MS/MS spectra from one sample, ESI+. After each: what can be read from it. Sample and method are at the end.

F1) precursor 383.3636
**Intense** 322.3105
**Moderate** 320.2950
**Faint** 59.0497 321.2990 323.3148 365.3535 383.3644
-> Ion C23H47N2O2+, likely [M+H]+ of C23H46N2O2; structure open. Confidence 0.78. RT = 4.0 min.
Chance of each structure for C23H46N2O2 [M+H]+: CCCCCCCCC=CCCCCCCCC(=O)NCCC[N+](C)(C)[O-] 20%; not listed 80%

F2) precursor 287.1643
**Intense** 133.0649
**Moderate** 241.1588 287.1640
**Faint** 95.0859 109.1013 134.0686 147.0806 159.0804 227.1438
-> Assigned ions: 241.1588 C17H21O+, 227.1438 C16H19O+, 159.0804 C11H11O+, 147.0806 C10H11O+, 133.0649 C9H9O+, 109.1013 C8H13+. Composition C18H23O3+; not identified further. Confidence 1.00. RT = 4.0 min

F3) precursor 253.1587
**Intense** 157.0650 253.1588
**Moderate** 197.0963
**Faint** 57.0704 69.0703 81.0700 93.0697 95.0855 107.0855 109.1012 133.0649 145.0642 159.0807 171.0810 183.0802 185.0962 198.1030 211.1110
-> Assigned ions: 197.0963 C14H13O+, 159.0807 C11H11O+, 157.0650 C11H9O+. Composition C18H21O+; not identified further. Confidence 1.00. RT = 4.6 min

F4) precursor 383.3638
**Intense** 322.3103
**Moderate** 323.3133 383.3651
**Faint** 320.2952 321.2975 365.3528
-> Ion C23H47N2O2+, likely [M+H]+ of C23H46N2O2; structure open. Class: Fatty Acyls. Confidence 0.78. RT = 4.6 min.
Chance of each structure for C23H46N2O2 [M+H]+: CCCCCCCCC=CCCCCCCCC(=O)NCCC[N+](C)(C)[O-] 20%; not listed 80%

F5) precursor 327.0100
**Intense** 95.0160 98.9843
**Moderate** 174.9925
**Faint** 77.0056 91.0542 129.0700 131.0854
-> Composition C9H19Cl3O4P+; not identified further. Class: Organic phosphoric acids and derivatives. Confidence 0.97. RT = 4.7 min

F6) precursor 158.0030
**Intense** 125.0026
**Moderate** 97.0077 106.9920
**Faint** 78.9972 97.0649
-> Unassigned. RT = 4.9 min

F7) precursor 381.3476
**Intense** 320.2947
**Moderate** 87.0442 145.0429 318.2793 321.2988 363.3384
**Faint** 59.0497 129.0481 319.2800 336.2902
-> Composition C23H45N2O2+; not identified further. Confidence 0.99. RT = 4.9 min

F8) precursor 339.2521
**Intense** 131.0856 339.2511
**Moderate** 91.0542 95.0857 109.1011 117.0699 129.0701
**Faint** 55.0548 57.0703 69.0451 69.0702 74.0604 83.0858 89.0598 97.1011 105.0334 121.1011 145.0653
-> Composition C20H35O4+; not identified further. Confidence 1.00. RT = 5.1 min

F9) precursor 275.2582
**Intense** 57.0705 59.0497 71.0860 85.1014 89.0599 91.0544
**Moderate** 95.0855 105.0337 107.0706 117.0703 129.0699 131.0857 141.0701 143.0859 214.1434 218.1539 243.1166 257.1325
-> Ion C16H35O3+, likely [M+H]+ of C16H34O3; structure open. Confidence 0.98. RT = 5.4 min.
Chance of each structure for C16H34O3 [M+H]+: 2-(2-dodecoxyethoxy)ethanol, CCCCCCCCCCCCOCCOCCO 10%; 3-dodecoxy-2-methoxypropan-1-ol, CCCCCCCCCCCCOCC(CO)OC 5%; not listed 85%

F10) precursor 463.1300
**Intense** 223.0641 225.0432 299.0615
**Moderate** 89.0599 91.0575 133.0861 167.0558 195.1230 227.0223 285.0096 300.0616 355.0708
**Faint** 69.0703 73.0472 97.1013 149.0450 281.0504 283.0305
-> Main product ions: 97.1013 C7H13+, 91.0575 C4H11S+. Composition C23H22F3N2O3S+; not identified further. Confidence 0.97. RT = 5.5 min

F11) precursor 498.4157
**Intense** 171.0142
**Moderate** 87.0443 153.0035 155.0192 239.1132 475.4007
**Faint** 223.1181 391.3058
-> Not annotated. RT = 5.6 min

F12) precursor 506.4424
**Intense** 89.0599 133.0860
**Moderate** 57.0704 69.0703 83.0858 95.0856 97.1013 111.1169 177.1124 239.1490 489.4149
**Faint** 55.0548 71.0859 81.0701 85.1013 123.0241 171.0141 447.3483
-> Ion C28H60NO6+, likely [M+NH4]+ of C28H56O6; structure open. Class: Organooxygen compounds. Confidence 0.96. RT = 5.6 min.
Chance of each structure for C28H56O6 [M+NH4]+: CCCCCCCCC=CCCCCCCCCOCCOCCOCCOCCOCCO 49%; not listed 51%

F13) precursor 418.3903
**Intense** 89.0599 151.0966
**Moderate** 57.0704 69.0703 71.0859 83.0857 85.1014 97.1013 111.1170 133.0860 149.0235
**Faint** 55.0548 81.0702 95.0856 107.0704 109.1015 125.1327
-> Main product ions: 151.0966 C6H15O4+, 97.1013 C7H13+. Ion C24H52NO4+, likely [M+NH4]+ of C24H48O4; structure open. Class: Organooxygen compounds. Confidence 0.95. RT = 5.7 min.
Chance of each structure for C24H48O4 [M+NH4]+: 2-[2-[2-[(Z)-octadec-9-enoxy]ethoxy]ethoxy]ethanol, CCCCCCCCC=CCCCCCCCCOCCOCCOCCO 44%; not listed 56%

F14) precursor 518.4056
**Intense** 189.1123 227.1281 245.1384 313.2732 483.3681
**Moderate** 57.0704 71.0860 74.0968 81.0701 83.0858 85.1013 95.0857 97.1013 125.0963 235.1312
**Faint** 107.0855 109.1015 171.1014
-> Composition C28H56NO7+; not identified further. Class: Glycerolipids. Confidence 1.00. RT = 5.8 min

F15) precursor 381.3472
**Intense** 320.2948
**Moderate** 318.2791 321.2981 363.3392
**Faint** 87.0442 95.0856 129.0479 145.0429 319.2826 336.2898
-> Composition C23H45N2O2+; not identified further. Confidence 0.99. RT = 5.9 min

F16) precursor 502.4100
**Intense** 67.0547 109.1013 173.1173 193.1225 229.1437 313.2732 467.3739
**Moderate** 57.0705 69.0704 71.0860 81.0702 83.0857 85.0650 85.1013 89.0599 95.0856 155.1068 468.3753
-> Ion formula probably C28H56NO6+. RT = 6.0 min

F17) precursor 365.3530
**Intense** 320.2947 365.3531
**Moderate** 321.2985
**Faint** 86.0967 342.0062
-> Assigned ions: 320.2947 C21H38NO+, 86.0967 C5H12N+. Ion C23H45N2O+, likely [M+H]+ of C23H44N2O; structure open. Confidence 0.95. RT = 6.1 min.
Chance of each structure for C23H44N2O [M+H]+: N-[3-(dimethylamino)propyl]octadeca-9,12-dienamide, CCCCCC=CCC=CCCCCCCCC(=O)NCCCN(C)C 59%; not listed 41%

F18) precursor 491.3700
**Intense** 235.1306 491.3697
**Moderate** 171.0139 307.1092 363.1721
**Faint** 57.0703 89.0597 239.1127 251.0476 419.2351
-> Assigned ions: 235.1306 C12H20NaO3+, 57.0703 C4H9+. Ion C28H52NaO5+, likely [M+Na]+ of C28H52O5; structure open. Confidence 0.92. RT = 6.1 min

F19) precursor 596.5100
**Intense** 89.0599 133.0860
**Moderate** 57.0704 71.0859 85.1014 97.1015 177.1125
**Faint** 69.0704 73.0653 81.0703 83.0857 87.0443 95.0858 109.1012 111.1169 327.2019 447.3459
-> Ion C32H70NO8+, likely [M+NH4]+ of C32H66O8; structure open. Class: Organooxygen compounds. Confidence 0.97. RT = 6.1 min.
Chance of each structure for C32H66O8 [M+NH4]+: CCCCCCCCCCCCCCCCCCOCCOCCOCCOCCOCCOCCOCCO 51%; not listed 49%

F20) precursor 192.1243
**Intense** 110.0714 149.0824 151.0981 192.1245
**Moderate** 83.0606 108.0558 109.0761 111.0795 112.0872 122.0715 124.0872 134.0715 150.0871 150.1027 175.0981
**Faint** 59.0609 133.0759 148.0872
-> Composition C9H14N5+; not identified further. Confidence 0.98. RT = 6.1 min

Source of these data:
Organism: Homo sapiens
Acquired on: Q Exactive
Preparation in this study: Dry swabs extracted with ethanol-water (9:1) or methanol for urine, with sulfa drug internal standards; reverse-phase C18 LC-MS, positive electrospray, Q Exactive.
Run type: standard
Method: C18 positive ESI, Q Exactive
Material: standard mix of compounds
Title: Amerindians UrbanizationGradient
MassIVE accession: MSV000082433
